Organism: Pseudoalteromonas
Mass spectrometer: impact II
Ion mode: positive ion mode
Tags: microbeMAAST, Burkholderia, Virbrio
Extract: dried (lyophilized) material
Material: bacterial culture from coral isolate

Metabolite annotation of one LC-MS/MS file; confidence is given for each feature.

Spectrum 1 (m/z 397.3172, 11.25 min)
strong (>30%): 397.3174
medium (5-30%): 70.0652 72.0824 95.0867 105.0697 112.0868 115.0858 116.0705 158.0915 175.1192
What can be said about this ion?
C21H41N4O3+; most likely C21H40N4O3 as [M+H]+. No structure assigned. Class: Carboxylic acids and derivatives. (p = 0.87).
Fragment ions: 397.3174 = C21H41N4O3+ precursor; 175.1192 = C6H15N4O2+; 158.0915 = C6H12N3O2+; 116.0705 = C5H10NO2+; 115.0858 = C5H11N2O+; 112.0868 = C5H10N3+; 105.0697 = C8H9+; 70.0652 = C4H8N+

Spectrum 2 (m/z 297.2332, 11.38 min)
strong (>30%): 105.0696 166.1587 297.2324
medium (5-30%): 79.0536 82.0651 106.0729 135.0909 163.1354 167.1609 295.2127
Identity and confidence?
Composition C20H29N2+; not identified further. (p = 0.99).
Fragment ions: 297.2324 = C20H29N2+ precursor; 166.1587 = C11H20N+; 163.1354 = C11H17N+•; 135.0909 = C8H11N2+; 105.0696 = C8H9+; 82.0651 = C5H8N+; 79.0536 = C6H7+

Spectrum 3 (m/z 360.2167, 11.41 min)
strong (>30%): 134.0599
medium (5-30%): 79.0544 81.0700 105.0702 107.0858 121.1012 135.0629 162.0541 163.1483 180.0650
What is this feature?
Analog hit: FA 12:1 amide of phenylalanine | [M+H]+ | delta +13.9793 | +O -H2. Formula C21H29NO4, [M+H]+. The link is tentative.
Fragment ions: 180.0650 = C9H10NO3+; 163.1483 = C12H19+; 134.0599 = C8H8NO+; 121.1012 = C9H13+; 107.0858 = C8H11+; 81.0700 = C6H9+; 79.0544 = C6H7+

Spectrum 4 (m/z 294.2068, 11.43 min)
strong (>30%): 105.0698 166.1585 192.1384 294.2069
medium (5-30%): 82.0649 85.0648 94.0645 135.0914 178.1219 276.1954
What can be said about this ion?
Composition C17H28NO3+; not identified further. (p = 0.97).
Fragment ions: 294.2069 = C17H28NO3+ precursor; 276.1954 = C17H26NO2+; 192.1384 = C12H18NO+; 178.1219 = C11H16NO+; 166.1585 = C11H20N+; 105.0698 = C8H9+; 94.0645 = C6H8N+; 85.0648 = C5H9O+; 82.0649 = C5H8N+

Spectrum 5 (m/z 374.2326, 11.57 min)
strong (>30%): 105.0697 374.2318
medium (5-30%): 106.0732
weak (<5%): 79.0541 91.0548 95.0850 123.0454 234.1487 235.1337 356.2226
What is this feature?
Ion C22H32NO4+; neutral C22H28O4, RDBE 9; structure open.
Fragment ions: 374.2318 = C22H32NO4+ precursor; 105.0697 = C8H9+; 79.0541 = C6H7+

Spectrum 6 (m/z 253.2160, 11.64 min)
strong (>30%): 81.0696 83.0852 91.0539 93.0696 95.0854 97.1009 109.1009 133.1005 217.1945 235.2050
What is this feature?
Composition C16H29O2+; not identified further. Class: Fatty Acyls. (p = 1.00).
Fragment ions: 235.2050 = C16H27O+; 217.1945 = C16H25+; 133.1005 = C10H13+; 109.1009 = C8H13+; 97.1009 = C7H13+; 95.0854 = C7H11+; 93.0696 = C7H9+; 91.0539 = C7H7+; 83.0852 = C6H11+; 81.0696 = C6H9+

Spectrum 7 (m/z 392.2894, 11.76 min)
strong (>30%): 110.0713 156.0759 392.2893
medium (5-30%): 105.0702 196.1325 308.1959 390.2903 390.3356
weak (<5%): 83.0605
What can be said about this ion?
C22H38N3O3+; most likely C22H37N3O3 as [M+H]+. No structure assigned. Class: Carboxylic acids and derivatives. (p = 0.98).
Fragment ions: 392.2893 = C22H38N3O3+ precursor; 308.1959 = C16H26N3O3+; 196.1325 = C11H18NO2+; 156.0759 = C6H10N3O2+; 110.0713 = C5H8N3+; 105.0702 = C8H9+; 83.0605 = C4H7N2+

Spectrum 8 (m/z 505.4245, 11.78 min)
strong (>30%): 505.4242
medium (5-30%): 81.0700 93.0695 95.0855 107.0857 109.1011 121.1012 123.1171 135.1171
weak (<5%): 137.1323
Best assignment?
Composition C32H57O4+; not identified further. (p = 0.99).
Fragment ions: 505.4242 = C32H57O4+ precursor; 137.1323 = C10H17+; 135.1171 = C10H15+; 123.1171 = C9H15+; 121.1012 = C9H13+; 109.1011 = C8H13+; 107.0857 = C8H11+; 95.0855 = C7H11+; 93.0695 = C7H9+; 81.0700 = C6H9+

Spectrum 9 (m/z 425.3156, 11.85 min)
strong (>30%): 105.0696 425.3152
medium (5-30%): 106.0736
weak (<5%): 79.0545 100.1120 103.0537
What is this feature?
Composition C27H41N2O2+; not identified further. (p = 0.93).
Fragment ions: 425.3152 = C27H41N2O2+ precursor; 105.0696 = C8H9+; 79.0545 = C6H7+

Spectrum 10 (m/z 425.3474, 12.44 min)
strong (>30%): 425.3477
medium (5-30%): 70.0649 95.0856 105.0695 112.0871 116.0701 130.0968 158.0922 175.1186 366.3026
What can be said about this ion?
C23H45N4O3+; most likely C23H44N4O3 as [M+H]+. No structure assigned. Class: Carboxylic acids and derivatives. (p = 0.99).
Fragment ions: 425.3477 = C23H45N4O3+ precursor; 175.1186 = C6H15N4O2+; 158.0922 = C6H12N3O2+; 130.0968 = C5H12N3O+; 116.0701 = C5H10NO2+; 112.0871 = C5H10N3+; 105.0695 = C8H9+; 95.0856 = C7H11+; 70.0649 = C4H8N+

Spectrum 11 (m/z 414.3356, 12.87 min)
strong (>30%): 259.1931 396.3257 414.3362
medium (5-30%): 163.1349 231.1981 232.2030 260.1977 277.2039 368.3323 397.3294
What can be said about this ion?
Level 4: C27H43NO2 | [M+H]+.
Fragment ions: 414.3362 = C27H44NO2+ precursor; 396.3257 = C27H42NO+; 368.3323 = C26H42N+; 277.2039 = C17H27NO2+•; 259.1931 = C17H25NO+•; 231.1981 = C16H25N+•; 163.1349 = C11H17N+•

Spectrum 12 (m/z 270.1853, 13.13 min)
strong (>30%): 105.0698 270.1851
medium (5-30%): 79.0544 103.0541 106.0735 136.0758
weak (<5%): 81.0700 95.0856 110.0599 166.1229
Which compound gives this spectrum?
Composition C18H24NO+; not identified further. (p = 1.00).
Fragment ions: 270.1851 = C18H24NO+ precursor; 166.1229 = C10H16NO+; 136.0758 = C8H10NO+; 110.0599 = C6H8NO+; 105.0698 = C8H9+; 103.0541 = C8H7+; 79.0544 = C6H7+

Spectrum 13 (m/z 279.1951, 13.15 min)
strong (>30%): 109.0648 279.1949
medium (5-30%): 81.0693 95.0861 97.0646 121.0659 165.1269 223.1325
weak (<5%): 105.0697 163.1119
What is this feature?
Composition C17H27O3+; not identified further. (p = 0.99).
Fragment ions: 279.1949 = C17H27O3+ precursor; 223.1325 = C13H19O3+; 165.1269 = C11H17O+; 163.1119 = C11H15O+; 109.0648 = C7H9O+; 105.0697 = C8H9+; 97.0646 = C6H9O+; 95.0861 = C7H11+; 81.0693 = C6H9+

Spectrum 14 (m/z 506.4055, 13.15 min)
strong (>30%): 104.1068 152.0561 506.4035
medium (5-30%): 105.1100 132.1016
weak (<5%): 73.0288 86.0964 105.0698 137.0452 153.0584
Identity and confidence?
Unknown.

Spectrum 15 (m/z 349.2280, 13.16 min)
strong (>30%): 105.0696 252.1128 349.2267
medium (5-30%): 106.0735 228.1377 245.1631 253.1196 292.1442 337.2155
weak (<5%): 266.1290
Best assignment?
Unknown.

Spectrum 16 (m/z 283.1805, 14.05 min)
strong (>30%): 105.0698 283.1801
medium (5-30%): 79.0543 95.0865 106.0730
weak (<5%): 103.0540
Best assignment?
Composition C18H23N2O+; not identified further. (p = 0.99).
Fragment ions: 283.1801 = C18H23N2O+ precursor; 105.0698 = C8H9+; 103.0540 = C8H7+; 95.0865 = C7H11+; 79.0543 = C6H7+

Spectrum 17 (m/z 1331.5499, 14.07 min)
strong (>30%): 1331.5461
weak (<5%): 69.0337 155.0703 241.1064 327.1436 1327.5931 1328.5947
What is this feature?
No confident match or formula.

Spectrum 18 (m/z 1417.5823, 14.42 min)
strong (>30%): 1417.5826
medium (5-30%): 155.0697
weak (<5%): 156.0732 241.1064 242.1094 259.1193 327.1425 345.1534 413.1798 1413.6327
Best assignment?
Not annotated.

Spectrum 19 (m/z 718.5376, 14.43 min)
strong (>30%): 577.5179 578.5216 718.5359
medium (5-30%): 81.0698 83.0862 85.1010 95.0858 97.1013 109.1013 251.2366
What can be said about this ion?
PE 34:1, C39H76NO8P, [M+H]+; phosphatidylethanolamine by its class-specific fragments.
Fragment ions: 718.5359 = C39H77NO8P+ precursor; 577.5179 = C37H69O4+; 251.2366 = C17H31O+; 109.1013 = C8H13+; 97.1013 = C7H13+; 95.0858 = C7H11+; 85.1010 = C6H13+; 83.0862 = C6H11+; 81.0698 = C6H9+

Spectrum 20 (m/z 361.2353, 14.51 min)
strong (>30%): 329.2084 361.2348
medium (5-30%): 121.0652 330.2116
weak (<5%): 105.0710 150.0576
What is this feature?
Composition C20H34NaO4+; not identified further. (p = 0.92).
Fragment ions: 361.2348 = C20H34NaO4+ precursor; 329.2084 = C19H30NaO3+; 121.0652 = C8H9O+
Chance of each structure for C20H34O4 [M+Na]+: CC=CCC(C)C(OC)C(C)C(O)CC1OC(=O)C(C)=CC1CC (0.13); CC=CCC(C)C(OC)C(C)C(CC1OC(=O)C=CC1CC)OC (0.03); none of these (0.84)
